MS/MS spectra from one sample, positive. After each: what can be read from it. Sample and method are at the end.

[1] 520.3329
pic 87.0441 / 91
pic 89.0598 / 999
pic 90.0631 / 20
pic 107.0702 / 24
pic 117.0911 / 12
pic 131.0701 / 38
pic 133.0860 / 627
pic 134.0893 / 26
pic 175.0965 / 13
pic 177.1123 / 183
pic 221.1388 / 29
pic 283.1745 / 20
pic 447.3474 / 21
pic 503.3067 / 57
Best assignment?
Neutral formula C22H46O12 ([M+NH4]+); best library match undecaethylene glycol, SMILES OCCOCCOCCOCCOCCOCCOCCOCCOCCOCCOCCO. Belongs to Organooxygen compounds. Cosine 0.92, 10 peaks. Elutes at 2.0 min.
Peak assignments: m/z 87.0441 C4H7O2+ | m/z 89.0598 C4H9O2+ (*CCOCCO) | m/z 131.0701 C6H11O3+ | m/z 133.0860 C6H13O3+ (*CCOCCOCCO) | m/z 175.0965 C8H15O4+ | m/z 177.1123 C8H17O4+ (*CCOCCOCCOCCO) | m/z 221.1388 C10H21O5+ (*CCOCCOCCOCCOCCO) | m/z 503.3067 C22H47O12+ (NH3 lost)

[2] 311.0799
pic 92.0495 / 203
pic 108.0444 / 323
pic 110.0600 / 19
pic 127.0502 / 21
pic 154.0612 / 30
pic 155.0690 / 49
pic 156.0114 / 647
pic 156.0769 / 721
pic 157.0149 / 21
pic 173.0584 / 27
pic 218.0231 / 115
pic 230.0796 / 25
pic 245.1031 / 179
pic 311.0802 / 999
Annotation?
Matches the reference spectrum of Sulfadimethoxine. Formula C12H14N4O4S, ion [M+H]+, structure COc1cc(NS(=O)(=O)c2ccc(N)cc2)nc(OC)n1. The isomer Sulfadoxine (COc1ncnc(NS(=O)(=O)c2ccc(N)cc2)c1OC) fits about as well. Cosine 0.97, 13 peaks. Elutes at 2.6 min.
Peak assignments: m/z 92.0495 C6H6N+ | m/z 108.0444 C6H6NO+ | m/z 110.0600 C6H8NO+ | m/z 127.0502 C5H7N2O2+ | m/z 154.0612 C6H8N3O2+ | m/z 156.0114 C6H6NO2S+ | m/z 156.0769 C6H10N3O2+ | m/z 218.0231 C6H8N3O4S+ (C6H7N lost) | m/z 245.1031 C12H13N4O2+ (H2O2S lost) | m/z 311.0802 precursor

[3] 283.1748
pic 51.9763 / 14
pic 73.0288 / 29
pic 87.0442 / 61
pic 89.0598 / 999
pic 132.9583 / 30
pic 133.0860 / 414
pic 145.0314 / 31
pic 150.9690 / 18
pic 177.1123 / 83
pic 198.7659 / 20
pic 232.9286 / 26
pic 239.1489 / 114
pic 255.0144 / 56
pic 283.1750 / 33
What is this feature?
Neutral formula C12H26O7 ([M+H]+); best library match Hexaethylene glycol, SMILES OCCOCCOCCOCCOCCOCCO. Belongs to Organic oxygen compounds / Organooxygen compounds. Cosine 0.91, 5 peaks. Elutes at 1.5 min.
Peak assignments: m/z 87.0442 C4H7O2+ | m/z 89.0598 C4H9O2+ (*CCOCCO) | m/z 133.0860 C6H13O3+ (*CCOCCOCCO) | m/z 177.1123 C8H17O4+ (*CCOCCOCCOCCO) | m/z 239.1489 C10H23O6+ (C2H4O lost) | m/z 283.1750 precursor

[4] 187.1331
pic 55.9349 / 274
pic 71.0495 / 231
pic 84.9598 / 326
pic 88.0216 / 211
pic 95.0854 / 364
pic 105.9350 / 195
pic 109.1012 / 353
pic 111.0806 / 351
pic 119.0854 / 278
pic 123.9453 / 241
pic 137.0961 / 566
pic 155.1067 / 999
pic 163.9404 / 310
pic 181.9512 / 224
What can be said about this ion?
Ion C10H19O3+, likely [M+H]+ of C10H18O3; structure open. Confidence 0.97. Elutes at 2.0 min.
Peak assignments: m/z 71.0495 C4H7O+ | m/z 95.0854 C7H11+ (C3H8O3 lost) | m/z 109.1012 C8H13+ (C2H6O3 lost) | m/z 111.0806 C7H11O+ (C3H8O2 lost) | m/z 119.0854 C9H11+ (CH8O3 lost) | m/z 137.0961 C9H13O+ (CH6O2 lost) | m/z 155.1067 C9H15O2+ (CH4O lost)

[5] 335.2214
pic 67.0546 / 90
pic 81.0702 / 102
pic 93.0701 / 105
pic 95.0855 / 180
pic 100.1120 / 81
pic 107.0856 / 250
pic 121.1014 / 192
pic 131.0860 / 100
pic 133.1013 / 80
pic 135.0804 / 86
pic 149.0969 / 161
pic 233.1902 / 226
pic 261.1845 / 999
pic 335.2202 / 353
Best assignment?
The ion is C20H31O4+. Confidence 0.99. Elutes at 2.9 min.
Peak assignments: m/z 67.0546 C5H7+ | m/z 81.0702 C6H9+ | m/z 93.0701 C7H9+ | m/z 95.0855 C7H11+ | m/z 107.0856 C8H11+ | m/z 121.1014 C9H13+ | m/z 131.0860 C10H11+ | m/z 133.1013 C10H13+ | m/z 135.0804 C9H11O+ | m/z 149.0969 C10H13O+ | m/z 233.1902 C16H25O+ | m/z 261.1845 C17H25O2+ (C3H6O2 lost) | m/z 335.2202 precursor

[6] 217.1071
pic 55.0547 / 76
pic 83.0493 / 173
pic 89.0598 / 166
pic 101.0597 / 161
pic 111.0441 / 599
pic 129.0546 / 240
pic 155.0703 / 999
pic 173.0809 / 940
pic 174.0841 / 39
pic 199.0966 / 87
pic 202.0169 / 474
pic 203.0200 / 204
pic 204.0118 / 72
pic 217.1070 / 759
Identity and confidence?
The ion is C10H17O5+. Confidence 0.99. Elutes at 2.1 min.
Peak assignments: m/z 55.0547 C4H7+ | m/z 83.0493 C5H7O+ | m/z 89.0598 C4H9O2+ | m/z 101.0597 C5H9O2+ | m/z 111.0441 C6H7O2+ | m/z 129.0546 C6H9O3+ (C4H8O2 lost) | m/z 155.0703 C8H11O3+ (C2H6O2 lost) | m/z 173.0809 C8H13O4+ (C2H4O lost) | m/z 199.0966 C10H15O4+ (H2O lost) | m/z 217.1070 precursor

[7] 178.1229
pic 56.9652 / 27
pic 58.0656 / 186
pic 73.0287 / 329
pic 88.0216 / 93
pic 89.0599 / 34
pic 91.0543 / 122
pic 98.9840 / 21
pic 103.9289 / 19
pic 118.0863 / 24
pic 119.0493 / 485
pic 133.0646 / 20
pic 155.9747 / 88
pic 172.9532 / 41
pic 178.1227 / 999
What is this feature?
The ion is C11H16NO+. Confidence 1.00. Elutes at 1.6 min.
Peak assignments: m/z 58.0656 C3H8N+ | m/z 91.0543 C7H7+ (C4H9NO lost) | m/z 119.0493 C8H7O+ (C3H9N lost) | m/z 133.0646 C9H9O+ (C2H7N lost) | m/z 178.1227 precursor
Possible structures for C11H16NO [M]+ (probability): trimethyl(phenacyl)azanium, C[N+](C)(C)CC(=O)c1ccccc1: 0.40 | (2-formylphenyl)methyl-trimethylazanium, C[N+](C)(C)Cc1ccccc1C=O: 0.14 | (3-formylphenyl)methyl-trimethylazanium, C[N+](C)(C)Cc1cccc(C=O)c1: 0.10 | (4-formylphenyl)methyl-trimethylazanium, C[N+](C)(C)Cc1ccc(C=O)cc1: 0.03 | something else: 0.33

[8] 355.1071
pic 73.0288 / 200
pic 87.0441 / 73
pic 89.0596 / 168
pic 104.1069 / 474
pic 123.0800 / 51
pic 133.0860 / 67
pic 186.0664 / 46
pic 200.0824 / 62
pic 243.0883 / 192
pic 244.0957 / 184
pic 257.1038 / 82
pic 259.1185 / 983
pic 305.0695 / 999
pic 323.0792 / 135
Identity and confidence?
Ion C14H19N4O5S+, likely [M+H]+ of C14H18N4O5S; structure open. Confidence 0.92. Elutes at 2.9 min.
Peak assignments: m/z 73.0288 C3H5O2+ | m/z 87.0441 C4H7O2+ | m/z 89.0596 C4H9O2+ | m/z 104.1069 C5H14NO+ | m/z 123.0800 C8H11O+ | m/z 133.0860 C6H13O3+ | m/z 186.0664 C10H8N3O+ | m/z 200.0824 C11H10N3O+ | m/z 243.0883 C12H11N4O2+ | m/z 244.0957 C12H12N4O2+• | m/z 257.1038 C13H13N4O2+ (CH6O3S lost) | m/z 259.1185 C13H15N4O2+ (CH4O3S lost) | m/z 305.0695 C13H13N4O3S+ (CH6O2 lost) | m/z 323.0792 C13H15N4O4S+ (CH4O lost)

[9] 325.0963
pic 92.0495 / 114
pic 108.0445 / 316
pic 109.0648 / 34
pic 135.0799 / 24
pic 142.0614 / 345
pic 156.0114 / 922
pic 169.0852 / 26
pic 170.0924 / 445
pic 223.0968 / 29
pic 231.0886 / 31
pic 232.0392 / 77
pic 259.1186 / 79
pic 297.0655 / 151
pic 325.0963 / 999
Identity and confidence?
Ion C13H17N4O4S+, likely [M+H]+ of C13H16N4O4S; structure open. Likely class: Benzene and substituted derivatives. Confidence 1.00. Elutes at 2.9 min.
Peak assignments: m/z 92.0495 C6H6N+ | m/z 108.0445 C6H6NO+ | m/z 142.0614 C5H8N3O2+ | m/z 156.0114 C6H6NO2S+ | m/z 170.0924 C7H12N3O2+ | m/z 232.0392 C7H10N3O4S+ (C6H7N lost) | m/z 259.1186 C13H15N4O2+ (H2O2S lost) | m/z 297.0655 C11H13N4O4S+ (C2H4 lost) | m/z 325.0963 precursor
Possible structures for C13H16N4O4S [M+H]+ (probability): CCOc1nc(NS(=O)(=O)c2ccc(N)cc2)cc(OC)n1 (in silico): 0.09 | CCOc1cc(NS(=O)(=O)c2ccc(N)cc2)nc(OC)n1 (in silico): 0.05 | CCOc1cc(OC)nc(NS(=O)(=O)c2ccc(N)cc2)n1 (in silico): 0.03 | something else: 0.83

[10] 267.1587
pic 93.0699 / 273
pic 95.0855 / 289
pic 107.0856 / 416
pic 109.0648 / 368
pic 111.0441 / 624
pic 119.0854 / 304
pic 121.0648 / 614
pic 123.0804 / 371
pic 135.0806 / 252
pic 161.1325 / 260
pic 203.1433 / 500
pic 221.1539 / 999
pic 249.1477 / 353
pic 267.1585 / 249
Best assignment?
The ion is C15H23O4+. Confidence 1.00. Elutes at 2.9 min.
Peak assignments: m/z 93.0699 C7H9+ | m/z 95.0855 C7H11+ | m/z 107.0856 C8H11+ | m/z 109.0648 C7H9O+ | m/z 111.0441 C6H7O2+ | m/z 119.0854 C9H11+ | m/z 121.0648 C8H9O+ | m/z 123.0804 C8H11O+ | m/z 135.0806 C9H11O+ | m/z 161.1325 C12H17+ | m/z 203.1433 C14H19O+ (CH2O2 + H2O lost) | m/z 221.1539 C14H21O2+ (CH2O2 lost) | m/z 249.1477 C15H21O3+ (H2O lost) | m/z 267.1585 precursor

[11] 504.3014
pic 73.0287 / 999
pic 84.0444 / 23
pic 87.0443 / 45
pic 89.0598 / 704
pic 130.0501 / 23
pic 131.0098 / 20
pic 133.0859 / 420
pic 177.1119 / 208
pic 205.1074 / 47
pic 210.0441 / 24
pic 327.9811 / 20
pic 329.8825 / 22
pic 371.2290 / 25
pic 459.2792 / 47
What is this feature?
Ion C21H46NO12+, likely [M+NH4]+ of C21H42O12; structure open. Likely class: Carboxylic acids and derivatives. Confidence 0.93. Elutes at 2.2 min.
Peak assignments: m/z 73.0287 C3H5O2+ | m/z 87.0443 C4H7O2+ | m/z 89.0598 C4H9O2+ | m/z 133.0859 C6H13O3+ | m/z 177.1119 C8H17O4+ | m/z 205.1074 C9H17O5+ | m/z 459.2792 C20H43O11+ (CH3NO lost)

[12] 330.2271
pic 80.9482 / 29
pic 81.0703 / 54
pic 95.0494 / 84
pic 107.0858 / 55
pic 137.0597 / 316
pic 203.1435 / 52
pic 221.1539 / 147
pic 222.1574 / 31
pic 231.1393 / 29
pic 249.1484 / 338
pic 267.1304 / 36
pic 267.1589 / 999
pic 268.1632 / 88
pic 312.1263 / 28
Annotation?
Ion C17H32NO5+, likely [M+NH4]+ of C17H28O5; structure open. Confidence 0.95. Elutes at 3.0 min.
Peak assignments: m/z 81.0703 C6H9+ | m/z 95.0494 C6H7O+ | m/z 107.0858 C8H11+ | m/z 137.0597 C8H9O2+ | m/z 203.1435 C14H19O+ | m/z 221.1539 C14H21O2+ | m/z 249.1484 C15H21O3+ (C2H11NO2 lost) | m/z 267.1589 C15H23O4+ (C2H9NO lost)
Possible structures for C17H28O5 [M+NH4]+ (probability): methyl 9-(2-methoxy-3,4-dimethyl-5-oxofuran-2-yl)nonanoate, COC(=O)CCCCCCCCC1(OC)OC(=O)C(C)=C1C: 0.26 | dimethyl 2-(2-oxocyclododecyl)propanedioate, COC(=O)C(C(=O)OC)C1CCCCCCCCCCC1=O: 0.08 | something else: 0.66

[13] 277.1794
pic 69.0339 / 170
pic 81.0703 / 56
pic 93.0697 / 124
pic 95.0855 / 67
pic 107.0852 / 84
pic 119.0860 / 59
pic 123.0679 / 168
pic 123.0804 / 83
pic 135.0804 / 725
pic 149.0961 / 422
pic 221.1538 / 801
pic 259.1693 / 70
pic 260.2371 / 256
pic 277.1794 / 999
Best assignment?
The ion is C17H25O3+. Confidence 0.97. Elutes at 2.9 min.
Peak assignments: m/z 69.0339 C4H5O+ | m/z 81.0703 C6H9+ | m/z 93.0697 C7H9+ | m/z 95.0855 C7H11+ | m/z 107.0852 C8H11+ | m/z 119.0860 C9H11+ | m/z 123.0804 C8H11O+ | m/z 135.0804 C9H11O+ | m/z 149.0961 C10H13O+ | m/z 221.1538 C14H21O2+ (C3H4O lost) | m/z 259.1693 C17H23O2+ (H2O lost) | m/z 277.1794 precursor

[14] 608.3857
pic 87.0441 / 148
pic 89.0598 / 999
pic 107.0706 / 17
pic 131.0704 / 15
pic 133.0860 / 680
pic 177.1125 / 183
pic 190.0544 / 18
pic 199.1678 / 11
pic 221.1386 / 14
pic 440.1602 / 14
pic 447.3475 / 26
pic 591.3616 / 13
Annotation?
Formula C26H54O14, ion [M+NH4]+. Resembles HO-PEG13-OH (OCCOCCOCCOCCOCCOCCOCCOCCOCCOCCOCCOCCOCCO) but not peak for peak; possibly an isomer. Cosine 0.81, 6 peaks. Elutes at 2.2 min.
Peak assignments: m/z 87.0441 C4H7O2+ | m/z 89.0598 C4H9O2+ | m/z 133.0860 C6H13O3+ | m/z 177.1125 C8H17O4+ | m/z 221.1386 C10H21O5+

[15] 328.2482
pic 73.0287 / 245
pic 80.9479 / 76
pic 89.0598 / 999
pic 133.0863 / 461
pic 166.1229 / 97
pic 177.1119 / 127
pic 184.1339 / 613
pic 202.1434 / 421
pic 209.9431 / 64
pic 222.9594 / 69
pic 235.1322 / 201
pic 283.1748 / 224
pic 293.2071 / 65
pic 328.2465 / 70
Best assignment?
The ion is C18H34NO4+. Confidence 0.94. Elutes at 2.7 min.
Peak assignments: m/z 73.0287 C3H5O2+ | m/z 166.1229 C10H16NO+ | m/z 184.1339 C10H18NO2+ | m/z 202.1434 C10H20NO3+ | m/z 328.2465 precursor

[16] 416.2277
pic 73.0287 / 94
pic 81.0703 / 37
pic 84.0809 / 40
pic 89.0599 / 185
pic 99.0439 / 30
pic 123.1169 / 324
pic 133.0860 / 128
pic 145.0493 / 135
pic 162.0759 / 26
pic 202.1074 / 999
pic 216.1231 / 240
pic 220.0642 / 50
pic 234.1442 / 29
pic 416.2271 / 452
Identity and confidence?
Ion C20H34NO8+, likely [M+H]+ of C20H33NO8; structure open. Confidence 0.91. Elutes at 1.9 min.
Peak assignments: m/z 73.0287 C3H5O2+ | m/z 84.0809 C5H10N+ | m/z 89.0599 C4H9O2+ | m/z 123.1169 C9H15+ | m/z 133.0860 C6H13O3+ | m/z 145.0493 C6H9O4+ | m/z 202.1074 C9H16NO4+ | m/z 216.1231 C10H18NO4+ | m/z 416.2271 precursor
Possible structures for C20H33NO8 [M+H]+ (probability): COC(=O)CCC(=O)OC1CC(C)(C)N(CCOC(=O)CCC(=O)O)C(C)(C)C1 (in silico): 0.21 | something else: 0.79

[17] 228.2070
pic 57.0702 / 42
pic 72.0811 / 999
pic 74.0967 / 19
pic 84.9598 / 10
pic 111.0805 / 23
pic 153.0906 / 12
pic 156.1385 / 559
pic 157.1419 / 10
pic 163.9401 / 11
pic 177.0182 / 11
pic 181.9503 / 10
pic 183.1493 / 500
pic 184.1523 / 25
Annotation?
The ion is C12H26N3O+. Confidence 0.92. Elutes at 2.5 min.
Peak assignments: m/z 57.0702 C4H9+ | m/z 72.0811 C4H10N+ | m/z 156.1385 C9H18NO+ (C3H8N2 lost) | m/z 183.1493 C10H19N2O+ (C2H7N lost)

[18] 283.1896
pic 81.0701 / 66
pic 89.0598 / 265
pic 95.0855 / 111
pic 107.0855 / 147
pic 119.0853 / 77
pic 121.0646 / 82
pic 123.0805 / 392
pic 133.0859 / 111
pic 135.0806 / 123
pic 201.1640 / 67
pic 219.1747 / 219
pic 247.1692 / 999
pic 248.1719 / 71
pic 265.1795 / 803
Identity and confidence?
Ion C16H27O4+, likely [M+H]+ of C16H26O4; structure open. Confidence 0.92. Elutes at 2.8 min.
Peak assignments: m/z 81.0701 C6H9+ | m/z 95.0855 C7H11+ | m/z 107.0855 C8H11+ | m/z 119.0853 C9H11+ | m/z 121.0646 C8H9O+ | m/z 123.0805 C8H11O+ | m/z 135.0806 C9H11O+ | m/z 201.1640 C15H21+ (CH6O4 lost) | m/z 219.1747 C15H23O+ (CH2O2 + H2O lost) | m/z 247.1692 C16H23O2+ (2 H2O lost) | m/z 265.1795 C16H25O3+ (H2O lost)

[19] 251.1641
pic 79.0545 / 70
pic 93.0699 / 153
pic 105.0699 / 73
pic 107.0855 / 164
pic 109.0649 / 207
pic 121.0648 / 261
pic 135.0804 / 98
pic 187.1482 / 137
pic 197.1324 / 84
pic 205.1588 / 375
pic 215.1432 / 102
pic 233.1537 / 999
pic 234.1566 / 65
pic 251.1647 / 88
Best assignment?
The ion is C15H23O3+. Confidence 1.00. Elutes at 2.7 min.
Peak assignments: m/z 79.0545 C6H7+ | m/z 93.0699 C7H9+ | m/z 105.0699 C8H9+ | m/z 107.0855 C8H11+ | m/z 109.0649 C7H9O+ | m/z 121.0648 C8H9O+ | m/z 135.0804 C9H11O+ | m/z 187.1482 C14H19+ (CH2O2 + H2O lost) | m/z 197.1324 C15H17+ (3 H2O lost) | m/z 205.1588 C14H21O+ (CH2O2 lost) | m/z 215.1432 C15H19O+ (2 H2O lost) | m/z 233.1537 C15H21O2+ (H2O lost) | m/z 251.1647 precursor

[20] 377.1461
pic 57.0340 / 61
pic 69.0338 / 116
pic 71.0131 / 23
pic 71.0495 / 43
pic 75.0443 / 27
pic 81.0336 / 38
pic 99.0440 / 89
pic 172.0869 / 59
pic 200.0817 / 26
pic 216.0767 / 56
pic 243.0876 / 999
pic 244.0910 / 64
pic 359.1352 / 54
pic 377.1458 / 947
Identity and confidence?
Riboflavin, C17H20N4O6, [M+H]+, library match (level 2). SMILES Cc1cc2nc3c(=O)[nH]c(=O)nc-3n(CC(O)C(O)C(O)CO)c2cc1C. Elutes at 1.8 min.
Peak assignments: m/z 57.0340 C3H5O+ | m/z 69.0338 C4H5O+ | m/z 71.0131 C3H3O2+ | m/z 71.0495 C4H7O+ | m/z 75.0443 C3H7O2+ | m/z 81.0336 C5H5O+ | m/z 99.0440 C5H7O2+ | m/z 172.0869 C10H10N3+ | m/z 200.0817 C11H10N3O+ | m/z 216.0767 C11H10N3O2+ | m/z 359.1352 C17H19N4O5+ (H2O lost) | m/z 377.1458 precursor

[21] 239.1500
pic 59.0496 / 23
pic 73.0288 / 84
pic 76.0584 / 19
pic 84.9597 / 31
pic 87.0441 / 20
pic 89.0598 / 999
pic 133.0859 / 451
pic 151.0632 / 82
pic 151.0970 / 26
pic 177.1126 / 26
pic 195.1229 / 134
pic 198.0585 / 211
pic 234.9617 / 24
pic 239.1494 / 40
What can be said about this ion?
The ion is C10H23O6+. Possibly formed in the source. Confidence 1.00. Elutes at 1.5 min.
Peak assignments: m/z 73.0288 C3H5O2+ | m/z 89.0598 C4H9O2+ | m/z 133.0859 C6H13O3+ | m/z 195.1229 C8H19O5+ (C2H4O lost) | m/z 239.1494 precursor

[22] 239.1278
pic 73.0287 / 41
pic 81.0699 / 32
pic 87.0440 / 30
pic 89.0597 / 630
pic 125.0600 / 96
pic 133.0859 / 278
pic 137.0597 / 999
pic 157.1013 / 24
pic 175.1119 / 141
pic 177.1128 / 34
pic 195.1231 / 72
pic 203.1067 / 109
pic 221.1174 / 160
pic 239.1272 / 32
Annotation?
Ion C13H19O4+, likely [M+H]+ of C13H18O4; structure open. Confidence 0.97. Elutes at 2.5 min.
Peak assignments: m/z 73.0287 C3H5O2+ | m/z 89.0597 C4H9O2+ | m/z 125.0600 C7H9O2+ | m/z 133.0859 C6H13O3+ | m/z 137.0597 C8H9O2+ | m/z 175.1119 C12H15O+ (CH2O2 + H2O lost) | m/z 203.1067 C13H15O2+ (2 H2O lost) | m/z 221.1174 C13H17O3+ (H2O lost) | m/z 239.1272 precursor

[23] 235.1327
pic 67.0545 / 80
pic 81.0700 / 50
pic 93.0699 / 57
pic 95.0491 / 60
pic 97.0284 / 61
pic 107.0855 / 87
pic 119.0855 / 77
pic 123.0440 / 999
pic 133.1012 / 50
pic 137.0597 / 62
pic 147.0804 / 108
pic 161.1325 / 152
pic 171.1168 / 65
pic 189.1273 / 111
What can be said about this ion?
The ion is C14H19O3+. Confidence 1.00. Elutes at 2.8 min.
Peak assignments: m/z 67.0545 C5H7+ | m/z 81.0700 C6H9+ | m/z 93.0699 C7H9+ | m/z 95.0491 C6H7O+ | m/z 97.0284 C5H5O2+ | m/z 107.0855 C8H11+ | m/z 119.0855 C9H11+ | m/z 123.0440 C7H7O2+ | m/z 133.1012 C10H13+ | m/z 137.0597 C8H9O2+ (C6H10O lost) | m/z 147.0804 C10H11O+ (C4H8O2 lost) | m/z 161.1325 C12H17+ (C2H2O3 lost) | m/z 171.1168 C13H15+ (CH2O2 + H2O lost) | m/z 189.1273 C13H17O+ (CH2O2 lost)

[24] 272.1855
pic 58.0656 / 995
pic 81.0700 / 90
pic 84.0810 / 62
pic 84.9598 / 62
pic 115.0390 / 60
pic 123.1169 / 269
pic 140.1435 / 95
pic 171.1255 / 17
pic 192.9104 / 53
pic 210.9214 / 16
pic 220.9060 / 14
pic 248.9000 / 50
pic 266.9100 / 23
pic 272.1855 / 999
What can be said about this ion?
Ion C14H26NO4+, likely [M+H]+ of C14H25NO4; structure open. Confidence 0.97. Elutes at 1.7 min.
Peak assignments: m/z 58.0656 C3H8N+ | m/z 81.0700 C6H9+ | m/z 84.0810 C5H10N+ | m/z 115.0390 C5H7O3+ | m/z 123.1169 C9H15+ | m/z 140.1435 C9H18N+ | m/z 272.1855 precursor
Possible structures for C14H25NO4 [M+H]+ (probability): COC(=O)CCC(=O)OC1CC(C)(C)NC(C)(C)C1: 0.25 | CC1(C)CC(OC(=O)CCCC(=O)O)CC(C)(C)N1: 0.23 | CC(CC(=O)OC1CC(C)(C)NC(C)(C)C1)C(=O)O: 0.04 | something else: 0.48

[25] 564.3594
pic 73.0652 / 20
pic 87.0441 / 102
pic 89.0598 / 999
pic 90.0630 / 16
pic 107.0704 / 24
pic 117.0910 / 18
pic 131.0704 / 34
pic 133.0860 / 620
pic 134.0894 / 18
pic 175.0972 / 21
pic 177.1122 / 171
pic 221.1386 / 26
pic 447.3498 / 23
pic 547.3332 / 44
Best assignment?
dodecaethylene glycol, C24H50O13, [M+NH4]+, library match (level 2). SMILES OCCOCCOCCOCCOCCOCCOCCOCCOCCOCCOCCOCCO. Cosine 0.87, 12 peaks. Elutes at 2.1 min.
Peak assignments: m/z 73.0652 C4H9O+ | m/z 87.0441 C4H7O2+ | m/z 89.0598 C4H9O2+ (*CCOCCO) | m/z 117.0910 C6H13O2+ | m/z 131.0704 C6H11O3+ | m/z 133.0860 C6H13O3+ (*CCOCCOCCO) | m/z 175.0972 C8H15O4+ | m/z 177.1122 C8H17O4+ (*CCOCCOCCOCCO) | m/z 221.1386 C10H21O5+ (*CCOCCOCCOCCOCCO) | m/z 547.3332 C24H51O13+ (NH3 lost)

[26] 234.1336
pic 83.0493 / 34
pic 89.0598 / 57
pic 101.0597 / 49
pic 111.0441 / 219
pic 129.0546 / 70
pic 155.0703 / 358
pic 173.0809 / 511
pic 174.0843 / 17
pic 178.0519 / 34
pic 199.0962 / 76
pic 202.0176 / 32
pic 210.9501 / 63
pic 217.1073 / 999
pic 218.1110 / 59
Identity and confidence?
The ion is C10H20NO5+. Confidence 1.00. Elutes at 2.1 min.
Peak assignments: m/z 89.0598 C4H9O2+ | m/z 101.0597 C5H9O2+ | m/z 111.0441 C6H7O2+ | m/z 129.0546 C6H9O3+ | m/z 155.0703 C8H11O3+ (C2H9NO2 lost) | m/z 173.0809 C8H13O4+ (C2H7NO lost) | m/z 199.0962 C10H15O4+ (H2O + NH3 lost) | m/z 217.1073 C10H17O5+ (NH3 lost)

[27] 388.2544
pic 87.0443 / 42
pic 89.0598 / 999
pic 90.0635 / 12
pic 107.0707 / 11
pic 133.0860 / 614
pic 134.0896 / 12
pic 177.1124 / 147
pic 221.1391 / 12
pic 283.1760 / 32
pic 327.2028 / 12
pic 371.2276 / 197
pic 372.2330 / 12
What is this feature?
C16H34O9, seen as [M+NH4]+; assigned to Octaethylene glycol, OCCOCCOCCOCCOCCOCCOCCOCCO. Likely class: Organooxygen compounds. Confidence 0.91. Elutes at 1.8 min.
Peak assignments: m/z 87.0443 C4H7O2+ | m/z 89.0598 C4H9O2+ (*CCOCCO) | m/z 133.0860 C6H13O3+ (*CCOCCOCCO) | m/z 177.1124 C8H17O4+ (*CCOCCOCCOCCO) | m/z 371.2276 C16H35O9+ (NH3 lost)
Possible structures for C16H34O9 [M+NH4]+ (probability): Octaethylene glycol, OCCOCCOCCOCCOCCOCCOCCOCCO: 0.91 | something else: 0.09

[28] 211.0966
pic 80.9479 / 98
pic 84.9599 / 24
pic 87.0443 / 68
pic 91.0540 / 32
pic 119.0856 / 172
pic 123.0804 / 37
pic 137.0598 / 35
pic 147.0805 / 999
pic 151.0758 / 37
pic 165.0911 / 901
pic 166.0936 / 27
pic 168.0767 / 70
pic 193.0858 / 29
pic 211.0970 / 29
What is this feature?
Ion C11H15O4+, likely [M+H]+ of C11H14O4; structure open. Confidence 0.79. Elutes at 1.9 min.
Peak assignments: m/z 87.0443 C4H7O2+ | m/z 119.0856 C9H11+ (C2H4O4 lost) | m/z 147.0805 C10H11O+ (CH2O2 + H2O lost) | m/z 165.0911 C10H13O2+ (CH2O2 lost) | m/z 211.0970 precursor

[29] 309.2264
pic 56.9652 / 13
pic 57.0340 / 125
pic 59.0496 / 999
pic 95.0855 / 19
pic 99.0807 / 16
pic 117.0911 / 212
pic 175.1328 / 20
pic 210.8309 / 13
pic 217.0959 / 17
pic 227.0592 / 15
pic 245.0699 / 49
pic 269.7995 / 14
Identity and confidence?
Ion C15H33O6+, likely [M+H]+ of C15H32O6; structure open. Confidence 0.99. Elutes at 2.5 min.
Peak assignments: m/z 57.0340 C3H5O+ | m/z 59.0496 C3H7O+ | m/z 117.0911 C6H13O2+
Possible structures for C15H32O6 [M+H]+ (probability): PPG (5), CC(O)COC(C)COC(C)COC(C)COC(C)CO: 0.28 | CC(O)COCC(C)OC(C)COCC(C)OC(C)CO: 0.08 | CC(O)COC(C)COCC(C)OCC(C)OCC(C)O: 0.04 | OCCCOCCCOCCCOCCCOCCCO: 0.03 | something else: 0.57

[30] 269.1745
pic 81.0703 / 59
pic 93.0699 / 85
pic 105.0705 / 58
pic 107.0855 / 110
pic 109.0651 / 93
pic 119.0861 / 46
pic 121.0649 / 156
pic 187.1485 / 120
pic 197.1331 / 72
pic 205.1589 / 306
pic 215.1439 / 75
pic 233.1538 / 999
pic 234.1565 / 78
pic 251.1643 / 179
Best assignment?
The ion is C15H25O4+. Confidence 0.99. Elutes at 2.8 min.
Peak assignments: m/z 81.0703 C6H9+ | m/z 93.0699 C7H9+ | m/z 105.0705 C8H9+ | m/z 107.0855 C8H11+ | m/z 109.0651 C7H9O+ | m/z 119.0861 C9H11+ | m/z 121.0649 C8H9O+ | m/z 187.1485 C14H19+ (CH6O4 lost) | m/z 197.1331 C15H17+ (H8O4 lost) | m/z 205.1589 C14H21O+ (CH2O2 + H2O lost) | m/z 215.1439 C15H19O+ (3 H2O lost) | m/z 233.1538 C15H21O2+ (2 H2O lost) | m/z 251.1643 C15H23O3+ (H2O lost)

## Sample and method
Source given for the study: environmental samples
Mass spectrometer: Q Exactive
Preparation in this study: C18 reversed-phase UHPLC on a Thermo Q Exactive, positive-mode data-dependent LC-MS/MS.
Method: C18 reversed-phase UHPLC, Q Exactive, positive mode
Study: EMP 500 Metabolomics
